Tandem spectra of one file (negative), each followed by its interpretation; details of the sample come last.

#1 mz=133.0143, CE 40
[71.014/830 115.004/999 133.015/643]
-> Composition C4H5O5-; not identified further. (p = 1.00). Observed at 8.0 min.
Assigned peaks: 133.015 precursor; 115.004 C4H3O4- (H2O lost); 71.014 C3H3O2- (CH2O3 lost)

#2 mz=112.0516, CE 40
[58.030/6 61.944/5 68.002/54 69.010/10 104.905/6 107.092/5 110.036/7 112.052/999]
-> Ion C4H6N3O-, likely [M-H]- of C4H7N3O; structure open. (p = 0.98). Observed at 8.1 min.
Assigned peaks: 112.052 precursor; 69.010 C2HN2O- (C2H5N lost); 68.002 C2N2O-•; 58.030 C2H4NO- (C2H2N2 lost)
Candidates for C4H7N3O [M-H]-, with the chance of each: Creatinine, CN1CC(=O)NC1=N (16%); 3-cyano-1,1-dimethylurea, CN(C)C(=O)NC#N (16%); other (68%)

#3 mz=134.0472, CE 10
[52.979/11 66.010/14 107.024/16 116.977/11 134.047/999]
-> Composition C5H4N5-; not identified further. (p = 1.00). Observed at 8.1 min.

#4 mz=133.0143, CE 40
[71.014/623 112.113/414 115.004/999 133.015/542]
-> Composition C4H5O5-; not identified further. (p = 1.00). Observed at 8.1 min.
Assigned peaks: 133.015 precursor; 115.004 C4H3O4- (H2O lost); 71.014 C3H3O2- (CH2O3 lost)

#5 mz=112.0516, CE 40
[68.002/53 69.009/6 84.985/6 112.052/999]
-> Ion C4H6N3O-, likely [M-H]- of C4H7N3O; structure open. (p = 0.94). Observed at 8.1 min.
Assigned peaks: 112.052 precursor; 69.009 C2HN2O- (C2H5N lost); 68.002 C2N2O-•

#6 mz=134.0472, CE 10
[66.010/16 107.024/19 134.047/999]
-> Composition C5H4N5-; not identified further. (p = 1.00). Observed at 8.2 min.

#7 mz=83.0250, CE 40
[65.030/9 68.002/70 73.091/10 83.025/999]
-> Ion C3H3N2O-, likely [M-H]- of C3H4N2O; structure open. (p = 0.91). Observed at 8.2 min.
Assigned peaks: 83.025 precursor; 68.002 C2N2O-•

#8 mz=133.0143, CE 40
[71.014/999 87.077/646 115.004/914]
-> Composition C4H5O5-; not identified further. (p = 1.00). Observed at 8.2 min.
Assigned peaks: 115.004 C4H3O4- (H2O lost); 71.014 C3H3O2- (CH2O3 lost)

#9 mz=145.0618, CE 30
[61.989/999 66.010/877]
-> Composition C5H9N2O3-; not identified further. (p = 0.99). Observed at 8.2 min.

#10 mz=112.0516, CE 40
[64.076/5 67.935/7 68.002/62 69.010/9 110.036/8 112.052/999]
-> Ion C4H6N3O-, likely [M-H]- of C4H7N3O; structure open. (p = 0.98). Observed at 8.2 min.
Assigned peaks: 112.052 precursor; 69.010 C2HN2O- (C2H5N lost); 68.002 C2N2O-•
Candidates for C4H7N3O [M-H]-, with the chance of each: Creatinine, CN1CC(=O)NC1=N (16%); 3-cyano-1,1-dimethylurea, CN(C)C(=O)NC#N (16%); other (68%)

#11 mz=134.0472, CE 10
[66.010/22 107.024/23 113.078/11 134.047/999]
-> Composition C5H4N5-; not identified further. (p = 0.99). Observed at 8.3 min.

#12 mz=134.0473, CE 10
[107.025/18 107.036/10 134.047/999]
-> Composition C5H4N5-; not identified further. (p = 1.00). Observed at 8.3 min.
Assigned peaks: 134.047 precursor; 107.036 C4H3N4- (HCN lost)

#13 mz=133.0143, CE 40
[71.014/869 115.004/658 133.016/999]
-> Composition C4H5O5-; not identified further. (p = 1.00). Observed at 8.4 min.
Assigned peaks: 115.004 C4H3O4- (H2O lost); 71.014 C3H3O2- (CH2O3 lost)

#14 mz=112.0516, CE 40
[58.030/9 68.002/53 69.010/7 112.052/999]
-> Ion C4H6N3O-, likely [M-H]- of C4H7N3O; structure open. (p = 0.98). Observed at 8.4 min.
Assigned peaks: 112.052 precursor; 69.010 C2HN2O- (C2H5N lost); 68.002 C2N2O-•; 58.030 C2H4NO- (C2H2N2 lost)
Candidates for C4H7N3O [M-H]-, with the chance of each: Creatinine, CN1CC(=O)NC1=N (16%); 3-cyano-1,1-dimethylurea, CN(C)C(=O)NC#N (16%); other (68%)

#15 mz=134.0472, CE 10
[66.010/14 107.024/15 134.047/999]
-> Composition C5H4N5-; not identified further. (p = 1.00). Observed at 8.4 min.

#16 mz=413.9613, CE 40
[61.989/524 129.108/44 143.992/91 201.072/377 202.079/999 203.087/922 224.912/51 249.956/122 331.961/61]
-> No confident match or formula. Observed at 8.4 min.

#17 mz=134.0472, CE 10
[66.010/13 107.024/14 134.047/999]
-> Composition C5H4N5-; not identified further. (p = 1.00). Observed at 8.5 min.

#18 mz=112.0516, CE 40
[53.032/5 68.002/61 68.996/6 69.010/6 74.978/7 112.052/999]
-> Ion C4H6N3O-, likely [M-H]- of C4H7N3O; structure open. (p = 0.97). Observed at 8.6 min.
Assigned peaks: 112.052 precursor; 69.010 C2HN2O- (C2H5N lost); 68.002 C2N2O-•
Candidates for C4H7N3O [M-H]-, with the chance of each: 3-cyano-1,1-dimethylurea, CN(C)C(=O)NC#N (10%); Creatinine, CN1CC(=O)NC1=N (10%); other (80%)

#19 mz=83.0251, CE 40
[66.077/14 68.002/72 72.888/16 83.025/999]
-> Ion C3H3N2O-, likely [M-H]- of C3H4N2O; structure open. (p = 0.93). Observed at 8.9 min.
Assigned peaks: 83.025 precursor; 68.002 C2N2O-•

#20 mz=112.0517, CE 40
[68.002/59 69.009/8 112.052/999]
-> Ion C4H6N3O-, likely [M-H]- of C4H7N3O; structure open. (p = 0.99). Observed at 8.9 min.
Assigned peaks: 112.052 precursor; 69.009 C2HN2O- (C2H5N lost); 68.002 C2N2O-•
Candidates for C4H7N3O [M-H]-, with the chance of each: 3-cyano-1,1-dimethylurea, CN(C)C(=O)NC#N (19%); Creatinine, CN1CC(=O)NC1=N (13%); other (68%)

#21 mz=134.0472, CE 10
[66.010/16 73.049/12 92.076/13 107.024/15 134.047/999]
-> Composition C5H4N5-; not identified further. (p = 0.98). Observed at 9.0 min.

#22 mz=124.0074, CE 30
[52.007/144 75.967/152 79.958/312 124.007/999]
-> Ion C2H6NO3S-, likely [M-H]- of C2H7NO3S; structure open. (p = 0.94). Observed at 9.0 min.
Candidates for C2H7NO3S [M-H]-, with the chance of each: Taurine, NCCS(=O)(=O)O (49%); dimethylsulfamic acid, CN(C)S(=O)(=O)O (5%); N-hydroxyethanesulfonimidic acid, CCS(=O)(O)=NO (4%); 1-aminoethanesulfonic acid, CC(N)S(=O)(=O)O (3%); other (39%)

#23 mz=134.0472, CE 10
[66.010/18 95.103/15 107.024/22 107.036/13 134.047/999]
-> Composition C5H4N5-; not identified further. (p = 1.00). Observed at 9.0 min.
Assigned peaks: 134.047 precursor; 107.036 C4H3N4- (HCN lost)

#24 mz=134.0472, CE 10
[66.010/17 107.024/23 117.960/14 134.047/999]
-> Composition C5H4N5-; not identified further. (p = 0.99). Observed at 9.1 min.

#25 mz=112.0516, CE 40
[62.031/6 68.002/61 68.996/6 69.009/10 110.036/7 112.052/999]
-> Ion C4H6N3O-, likely [M-H]- of C4H7N3O; structure open. (p = 0.98). Observed at 9.2 min.
Assigned peaks: 112.052 precursor; 69.009 C2HN2O- (C2H5N lost); 68.002 C2N2O-•
Candidates for C4H7N3O [M-H]-, with the chance of each: Creatinine, CN1CC(=O)NC1=N (16%); 3-cyano-1,1-dimethylurea, CN(C)C(=O)NC#N (16%); other (68%)

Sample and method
Acquired on: Thermo Orbitrap Exploris 120
Study design: Intestinal epithelial cell-specific TIGAR knockout mice were compared with floxed control mice to test whether accumulation of 6-phosphogluconate and lactate seen in TIGAR-knockout cells is conserved in vivo. Colon tissue from three mice per genotype was analysed by untargeted metabolomics.
Run details: method: QC scan range m/z 70-1050; run type: pooled QC; chromatography: HILIC; Atlantis Premier BEH Z-HILIC Column (2.1 × 100 mm, 1.7 μm); material: Colon
Dataset: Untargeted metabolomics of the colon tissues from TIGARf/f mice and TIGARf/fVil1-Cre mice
